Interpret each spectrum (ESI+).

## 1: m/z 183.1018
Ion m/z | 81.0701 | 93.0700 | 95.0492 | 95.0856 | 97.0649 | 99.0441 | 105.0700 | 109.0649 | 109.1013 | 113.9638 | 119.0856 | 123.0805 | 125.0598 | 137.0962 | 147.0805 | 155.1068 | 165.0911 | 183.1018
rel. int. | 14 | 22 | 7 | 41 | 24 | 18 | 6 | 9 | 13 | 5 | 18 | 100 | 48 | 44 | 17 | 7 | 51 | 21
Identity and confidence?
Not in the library, but it fragments like a known compound (COc1ccc(OC)c(CCN)c1) offset by +0.9840 = +O -HN. 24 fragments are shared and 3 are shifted. Likely C10H14O3, observed as [M+H]+. The formula is firmer than the structure. Observed at 394 s.

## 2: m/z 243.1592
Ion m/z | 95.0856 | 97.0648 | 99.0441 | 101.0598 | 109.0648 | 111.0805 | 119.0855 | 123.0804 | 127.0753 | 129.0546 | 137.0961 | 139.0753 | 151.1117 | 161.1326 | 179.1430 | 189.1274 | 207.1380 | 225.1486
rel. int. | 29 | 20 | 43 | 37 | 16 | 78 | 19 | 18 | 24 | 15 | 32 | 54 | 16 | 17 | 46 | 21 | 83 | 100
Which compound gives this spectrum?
Assigned ions: 225.1486 C13H21O3+, 207.1380 C13H19O2+. Ion formula C13H23O4+; adduct and structure open. (p = 0.99). Observed at 368 s.

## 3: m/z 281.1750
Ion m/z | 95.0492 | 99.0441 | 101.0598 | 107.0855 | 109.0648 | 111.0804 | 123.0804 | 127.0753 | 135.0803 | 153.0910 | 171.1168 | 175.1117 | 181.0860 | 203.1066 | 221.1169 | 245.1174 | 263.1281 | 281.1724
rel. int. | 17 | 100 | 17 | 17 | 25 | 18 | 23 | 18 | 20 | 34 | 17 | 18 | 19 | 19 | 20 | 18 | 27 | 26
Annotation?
Main product ions: 221.1169 C13H17O3+, 203.1066 C13H15O2+, 181.0860 C10H13O3+, 153.0910 C9H13O2+, 109.0648 C7H9O+, 99.0441 C5H7O2+. Ion formula C16H25O4+; adduct and structure open. (p = 1.00). Observed at 374 s.

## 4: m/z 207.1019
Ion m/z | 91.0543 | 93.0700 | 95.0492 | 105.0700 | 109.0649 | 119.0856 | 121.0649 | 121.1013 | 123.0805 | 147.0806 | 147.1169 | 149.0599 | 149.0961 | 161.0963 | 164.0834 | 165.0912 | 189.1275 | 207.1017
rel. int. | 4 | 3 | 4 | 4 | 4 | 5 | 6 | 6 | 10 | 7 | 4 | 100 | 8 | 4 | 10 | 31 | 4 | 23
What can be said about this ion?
Main product ions: 165.0912 C10H13O2+, 149.0599 C9H9O2+, 147.0806 C10H11O+, 121.0649 C8H9O+, 119.0856 C9H11+, 109.0649 C7H9O+. Ion formula C12H15O3+; adduct and structure open. (p = 1.00). Observed at 397 s.

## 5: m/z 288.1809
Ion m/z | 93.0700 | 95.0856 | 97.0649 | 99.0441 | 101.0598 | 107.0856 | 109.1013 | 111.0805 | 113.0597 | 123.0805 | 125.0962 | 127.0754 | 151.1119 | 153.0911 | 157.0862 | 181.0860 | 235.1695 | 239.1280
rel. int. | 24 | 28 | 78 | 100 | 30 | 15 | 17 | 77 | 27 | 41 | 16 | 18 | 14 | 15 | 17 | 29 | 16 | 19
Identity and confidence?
Assigned ions: 111.0805 C7H11O+, 101.0598 C5H9O2+, 99.0441 C5H7O2+, 97.0649 C6H9O+. Ion formula C14H26NO5+; adduct and structure open. (p = 0.96). Observed at 392 s.

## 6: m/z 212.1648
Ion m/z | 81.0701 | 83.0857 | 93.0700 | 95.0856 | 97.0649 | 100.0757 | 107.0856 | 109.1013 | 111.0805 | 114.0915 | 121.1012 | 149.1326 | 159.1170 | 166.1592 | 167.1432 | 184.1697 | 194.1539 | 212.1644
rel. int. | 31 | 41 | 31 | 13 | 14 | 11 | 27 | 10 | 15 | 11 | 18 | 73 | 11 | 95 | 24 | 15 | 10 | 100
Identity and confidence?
Fragment formulas: 166.1592 C11H20N+, 149.1326 C11H17+, 83.0857 C6H11+. Ion formula C12H22NO2+; adduct and structure open. (p = 1.00). Observed at 398 s.

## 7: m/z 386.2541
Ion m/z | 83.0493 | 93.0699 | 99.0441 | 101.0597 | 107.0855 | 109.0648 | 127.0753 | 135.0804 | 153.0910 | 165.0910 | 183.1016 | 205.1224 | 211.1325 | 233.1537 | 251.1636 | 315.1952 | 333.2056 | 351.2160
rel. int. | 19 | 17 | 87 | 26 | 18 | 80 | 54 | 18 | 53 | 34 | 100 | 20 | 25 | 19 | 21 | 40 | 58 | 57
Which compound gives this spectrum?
Fragment formulas: 183.1016 C10H15O3+, 109.0648 C7H9O+, 99.0441 C5H7O2+. Likely formula C20H32O6 ([M+NH4]+, ion C20H36NO6+). (p = 0.97). Observed at 377 s.

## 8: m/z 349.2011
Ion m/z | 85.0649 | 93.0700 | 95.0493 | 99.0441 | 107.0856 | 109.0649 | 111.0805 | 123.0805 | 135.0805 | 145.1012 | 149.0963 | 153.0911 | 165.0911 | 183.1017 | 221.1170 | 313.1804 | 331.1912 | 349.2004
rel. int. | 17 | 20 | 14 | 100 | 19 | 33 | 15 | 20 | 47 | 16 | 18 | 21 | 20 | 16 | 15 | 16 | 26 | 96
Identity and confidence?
Fragments: 109.0649 C7H9O+, 99.0441 C5H7O2+. Ion formula C20H29O5+; adduct and structure open. (p = 0.99). Observed at 381 s.

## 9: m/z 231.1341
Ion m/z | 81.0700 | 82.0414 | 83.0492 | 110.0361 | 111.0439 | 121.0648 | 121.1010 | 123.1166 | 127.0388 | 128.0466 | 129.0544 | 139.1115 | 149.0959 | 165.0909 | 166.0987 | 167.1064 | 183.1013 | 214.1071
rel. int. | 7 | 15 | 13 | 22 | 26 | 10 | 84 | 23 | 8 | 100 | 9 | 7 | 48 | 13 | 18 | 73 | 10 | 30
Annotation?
Fragments: 214.1071 C10H16NO4+, 123.1166 C9H15+, 111.0439 C6H7O2+. Likely formula C10H15NO4 ([M+NH4]+, ion C10H19N2O4+). (p = 0.95). Observed at 380 s.

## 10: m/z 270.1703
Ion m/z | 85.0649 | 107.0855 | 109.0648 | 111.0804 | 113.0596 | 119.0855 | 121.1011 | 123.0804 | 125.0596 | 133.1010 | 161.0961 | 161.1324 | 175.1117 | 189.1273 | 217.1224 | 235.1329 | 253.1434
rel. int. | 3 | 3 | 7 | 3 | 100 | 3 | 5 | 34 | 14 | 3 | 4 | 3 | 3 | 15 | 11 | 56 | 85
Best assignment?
Fragments: 253.1434 C14H21O4+, 235.1329 C14H19O3+, 113.0596 C6H9O2+. Ion formula C14H24NO4+; adduct and structure open. (p = 1.00). Observed at 370 s.

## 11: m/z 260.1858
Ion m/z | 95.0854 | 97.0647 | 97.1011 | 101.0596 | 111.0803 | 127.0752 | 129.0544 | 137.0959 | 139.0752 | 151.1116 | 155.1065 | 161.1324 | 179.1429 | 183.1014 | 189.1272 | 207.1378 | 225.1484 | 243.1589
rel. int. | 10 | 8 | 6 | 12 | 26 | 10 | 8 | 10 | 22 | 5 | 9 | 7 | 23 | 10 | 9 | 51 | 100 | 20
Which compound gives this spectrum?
Main product ions: 225.1484 C13H21O3+, 207.1378 C13H19O2+, 111.0803 C7H11O+. Ion formula C13H26NO4+; adduct and structure open. (p = 1.00). Observed at 366 s.

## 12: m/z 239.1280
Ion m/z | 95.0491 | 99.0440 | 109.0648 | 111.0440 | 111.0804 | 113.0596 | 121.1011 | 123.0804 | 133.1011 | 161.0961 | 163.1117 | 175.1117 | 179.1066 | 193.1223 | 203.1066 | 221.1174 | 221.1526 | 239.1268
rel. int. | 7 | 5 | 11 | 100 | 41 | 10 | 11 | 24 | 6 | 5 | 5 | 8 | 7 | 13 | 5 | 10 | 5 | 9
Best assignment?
Main product ions: 193.1223 C12H17O2+, 111.0804 C7H11O+, 111.0440 C6H7O2+, 109.0648 C7H9O+. Ion formula C13H19O4+; adduct and structure open. (p = 0.96). Observed at 364 s.

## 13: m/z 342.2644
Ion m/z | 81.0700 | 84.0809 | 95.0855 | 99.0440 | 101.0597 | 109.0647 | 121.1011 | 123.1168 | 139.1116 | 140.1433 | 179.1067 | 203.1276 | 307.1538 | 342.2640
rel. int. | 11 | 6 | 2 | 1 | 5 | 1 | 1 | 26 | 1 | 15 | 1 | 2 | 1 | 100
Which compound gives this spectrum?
Fragment formulas: 140.1433 C9H18N+, 123.1168 C9H15+. Ion formula C19H36NO4+; adduct and structure open. Class: Fatty Acyls. (p = 1.00). Observed at 383 s.

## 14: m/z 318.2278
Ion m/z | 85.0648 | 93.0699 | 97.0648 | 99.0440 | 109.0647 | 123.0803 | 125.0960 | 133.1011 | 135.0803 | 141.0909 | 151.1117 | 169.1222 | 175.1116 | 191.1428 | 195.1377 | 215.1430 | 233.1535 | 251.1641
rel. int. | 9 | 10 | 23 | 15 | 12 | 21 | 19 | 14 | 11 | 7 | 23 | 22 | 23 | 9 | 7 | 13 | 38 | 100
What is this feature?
Likely formula C16H28O5 ([M+NH4]+, ion C16H32NO5+). (p = 0.91). Observed at 381 s.

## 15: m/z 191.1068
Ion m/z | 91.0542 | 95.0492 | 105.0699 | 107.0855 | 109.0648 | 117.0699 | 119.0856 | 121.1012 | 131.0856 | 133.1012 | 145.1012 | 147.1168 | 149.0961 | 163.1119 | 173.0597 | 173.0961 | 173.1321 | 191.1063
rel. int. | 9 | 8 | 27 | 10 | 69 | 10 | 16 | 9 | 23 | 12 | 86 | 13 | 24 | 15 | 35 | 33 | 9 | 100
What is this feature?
Fragments: 173.0961 C12H13O+, 145.1012 C11H13+, 109.0648 C7H9O+, 105.0699 C8H9+. Ion formula C12H15O2+; adduct and structure open. (p = 1.00). Observed at 366 s.

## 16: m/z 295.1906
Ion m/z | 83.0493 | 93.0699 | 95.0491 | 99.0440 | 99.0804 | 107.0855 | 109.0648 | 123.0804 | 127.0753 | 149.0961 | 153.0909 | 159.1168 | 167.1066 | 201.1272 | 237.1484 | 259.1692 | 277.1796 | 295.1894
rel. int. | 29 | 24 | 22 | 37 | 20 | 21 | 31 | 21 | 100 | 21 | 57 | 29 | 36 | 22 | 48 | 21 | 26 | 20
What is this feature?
Fragment formulas: 237.1484 C14H21O3+, 153.0909 C9H13O2+, 127.0753 C7H11O2+, 99.0440 C5H7O2+. Likely formula C17H26O4 ([M+H]+, ion C17H27O4+). (p = 0.85). Observed at 367 s.

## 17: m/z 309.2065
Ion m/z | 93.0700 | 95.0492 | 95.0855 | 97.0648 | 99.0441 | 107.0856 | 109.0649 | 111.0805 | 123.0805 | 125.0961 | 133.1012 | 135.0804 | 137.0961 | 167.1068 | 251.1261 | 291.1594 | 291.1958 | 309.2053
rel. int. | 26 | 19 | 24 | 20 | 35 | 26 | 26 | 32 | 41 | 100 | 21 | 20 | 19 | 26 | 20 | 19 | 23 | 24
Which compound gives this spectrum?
Assigned ions: 125.0961 C8H13O+, 111.0805 C7H11O+, 99.0441 C5H7O2+. Ion formula C18H29O4+; adduct and structure open. (p = 0.98). Observed at 396 s.

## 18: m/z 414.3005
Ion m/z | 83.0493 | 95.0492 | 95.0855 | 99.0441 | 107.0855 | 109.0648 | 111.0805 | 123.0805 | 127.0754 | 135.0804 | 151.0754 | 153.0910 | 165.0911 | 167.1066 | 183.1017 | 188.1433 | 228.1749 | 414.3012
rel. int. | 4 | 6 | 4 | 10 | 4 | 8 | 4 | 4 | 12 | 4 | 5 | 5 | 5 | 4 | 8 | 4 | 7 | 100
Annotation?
Fragment formulas: 183.1017 C10H15O3+, 127.0754 C7H11O2+, 109.0648 C7H9O+, 99.0441 C5H7O2+. Best ion formula, uncertain: C26H40NO3+. (p = 0.86). Observed at 375 s.

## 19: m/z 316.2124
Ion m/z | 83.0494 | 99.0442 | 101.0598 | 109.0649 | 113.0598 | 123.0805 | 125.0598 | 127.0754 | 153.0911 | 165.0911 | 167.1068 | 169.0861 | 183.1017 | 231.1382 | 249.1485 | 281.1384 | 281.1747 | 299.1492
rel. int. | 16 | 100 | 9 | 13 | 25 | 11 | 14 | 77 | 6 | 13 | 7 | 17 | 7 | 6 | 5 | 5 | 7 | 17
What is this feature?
Likely formula C16H26O5 ([M+NH4]+, ion C16H30NO5+). (p = 0.91). Observed at 392 s.

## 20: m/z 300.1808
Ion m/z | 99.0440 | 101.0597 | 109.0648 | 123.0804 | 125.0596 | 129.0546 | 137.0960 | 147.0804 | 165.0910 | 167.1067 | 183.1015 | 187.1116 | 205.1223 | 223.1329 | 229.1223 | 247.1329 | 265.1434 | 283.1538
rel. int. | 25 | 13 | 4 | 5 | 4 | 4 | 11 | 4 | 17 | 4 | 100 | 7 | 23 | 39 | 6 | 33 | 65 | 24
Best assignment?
Fragment formulas: 265.1434 C15H21O4+, 247.1329 C15H19O3+, 223.1329 C13H19O3+, 183.1015 C10H15O3+. Likely formula C15H22O5 ([M+NH4]+, ion C15H26NO5+). (p = 0.95). Observed at 365 s.

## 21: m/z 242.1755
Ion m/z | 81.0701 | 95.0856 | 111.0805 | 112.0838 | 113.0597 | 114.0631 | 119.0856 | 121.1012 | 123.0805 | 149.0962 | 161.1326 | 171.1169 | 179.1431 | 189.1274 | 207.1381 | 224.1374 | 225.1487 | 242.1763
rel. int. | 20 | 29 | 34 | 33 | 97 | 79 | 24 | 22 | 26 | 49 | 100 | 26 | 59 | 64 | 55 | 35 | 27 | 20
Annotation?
Assigned ions: 189.1274 C13H17O+, 179.1431 C12H19O+, 161.1326 C12H17+, 113.0597 C6H9O2+. Likely formula C13H20O3 ([M+NH4]+, ion C13H24NO3+). (p = 0.94). Observed at 388 s.

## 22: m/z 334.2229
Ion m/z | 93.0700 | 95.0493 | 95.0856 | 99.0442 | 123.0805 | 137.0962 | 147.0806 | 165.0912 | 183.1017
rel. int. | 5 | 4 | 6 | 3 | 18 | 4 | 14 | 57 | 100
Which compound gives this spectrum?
Peaks explained: 183.1017 C10H15O3+, 165.0912 C10H13O2+, 147.0806 C10H11O+. Ion formula C16H32NO6+; adduct and structure open. (p = 0.98). Observed at 393 s.

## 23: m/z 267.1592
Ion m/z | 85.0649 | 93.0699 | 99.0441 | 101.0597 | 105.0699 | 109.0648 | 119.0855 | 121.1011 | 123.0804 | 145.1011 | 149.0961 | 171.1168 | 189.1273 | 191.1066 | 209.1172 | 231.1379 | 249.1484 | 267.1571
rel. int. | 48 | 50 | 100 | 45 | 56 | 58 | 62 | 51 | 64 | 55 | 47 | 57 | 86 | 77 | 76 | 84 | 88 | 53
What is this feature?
Not annotated. Observed at 367 s.

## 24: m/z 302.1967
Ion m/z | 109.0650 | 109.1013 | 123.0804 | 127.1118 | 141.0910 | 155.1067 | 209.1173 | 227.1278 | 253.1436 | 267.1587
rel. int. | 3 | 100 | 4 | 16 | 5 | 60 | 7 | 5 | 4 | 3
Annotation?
Assigned ions: 227.1278 C12H19O4+, 209.1173 C12H17O3+, 155.1067 C9H15O2+, 141.0910 C8H13O2+, 127.1118 C8H15O+, 109.1013 C8H13+. Ion formula C15H28NO5+; adduct and structure open. (p = 1.00). Observed at 388 s.

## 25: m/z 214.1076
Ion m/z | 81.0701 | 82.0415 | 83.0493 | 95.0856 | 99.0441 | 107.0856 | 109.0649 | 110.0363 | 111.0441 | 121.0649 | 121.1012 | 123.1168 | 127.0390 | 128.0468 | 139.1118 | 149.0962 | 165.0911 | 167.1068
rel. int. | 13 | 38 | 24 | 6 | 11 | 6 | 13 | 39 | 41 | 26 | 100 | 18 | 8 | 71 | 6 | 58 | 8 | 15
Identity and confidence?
Fragment formulas: 121.0649 C8H9O+, 111.0441 C6H7O2+, 83.0493 C5H7O+. Ion formula C10H16NO4+; adduct and structure open. (p = 0.99). Observed at 382 s.

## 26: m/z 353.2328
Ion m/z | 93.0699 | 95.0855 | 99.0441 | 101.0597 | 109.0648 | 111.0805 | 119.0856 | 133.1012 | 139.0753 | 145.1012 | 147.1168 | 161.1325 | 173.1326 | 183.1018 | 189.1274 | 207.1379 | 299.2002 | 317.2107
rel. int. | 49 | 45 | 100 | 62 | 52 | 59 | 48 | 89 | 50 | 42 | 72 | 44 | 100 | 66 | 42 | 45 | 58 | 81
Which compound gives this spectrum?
Fragments: 317.2107 C20H29O3+, 173.1326 C13H17+, 99.0441 C5H7O2+. Likely formula C20H32O5 ([M+H]+, ion C20H33O5+). (p = 0.70). Observed at 393 s.

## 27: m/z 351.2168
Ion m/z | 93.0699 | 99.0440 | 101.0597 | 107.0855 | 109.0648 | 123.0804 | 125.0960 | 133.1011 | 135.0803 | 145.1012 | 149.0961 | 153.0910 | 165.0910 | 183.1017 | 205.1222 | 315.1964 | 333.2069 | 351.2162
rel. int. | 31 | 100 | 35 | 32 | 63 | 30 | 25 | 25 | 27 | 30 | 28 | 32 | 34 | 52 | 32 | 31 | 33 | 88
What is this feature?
Main product ions: 109.0648 C7H9O+, 99.0440 C5H7O2+. Ion formula C20H31O5+; adduct and structure open. (p = 1.00). Observed at 369 s.

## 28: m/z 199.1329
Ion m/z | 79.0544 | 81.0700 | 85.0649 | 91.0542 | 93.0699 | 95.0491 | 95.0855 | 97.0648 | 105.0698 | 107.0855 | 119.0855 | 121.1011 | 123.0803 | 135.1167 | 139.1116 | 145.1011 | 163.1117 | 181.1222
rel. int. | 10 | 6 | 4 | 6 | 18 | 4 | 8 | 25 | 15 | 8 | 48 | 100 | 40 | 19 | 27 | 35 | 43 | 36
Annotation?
Assigned ions: 181.1222 C11H17O2+, 163.1117 C11H15O+, 119.0855 C9H11+. Likely formula C11H18O3 ([M+H]+, ion C11H19O3+). (p = 0.89). Observed at 364 s.

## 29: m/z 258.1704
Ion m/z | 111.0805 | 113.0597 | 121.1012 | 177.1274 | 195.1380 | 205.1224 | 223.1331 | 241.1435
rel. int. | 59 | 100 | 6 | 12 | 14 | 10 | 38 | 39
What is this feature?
Ion formula C13H24NO4+; adduct and structure open. Class: Lactones. (p = 1.00). Observed at 389 s.

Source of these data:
Source given for the study: environmental samples
MS platform: Q Exactive
Preparation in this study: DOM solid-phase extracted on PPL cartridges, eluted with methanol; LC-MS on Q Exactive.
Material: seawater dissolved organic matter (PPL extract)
Setting: water depth 2 m
Extract: PPL solid-phase extraction, methanol
Title: DOM - Patagonia Fjord
MassIVE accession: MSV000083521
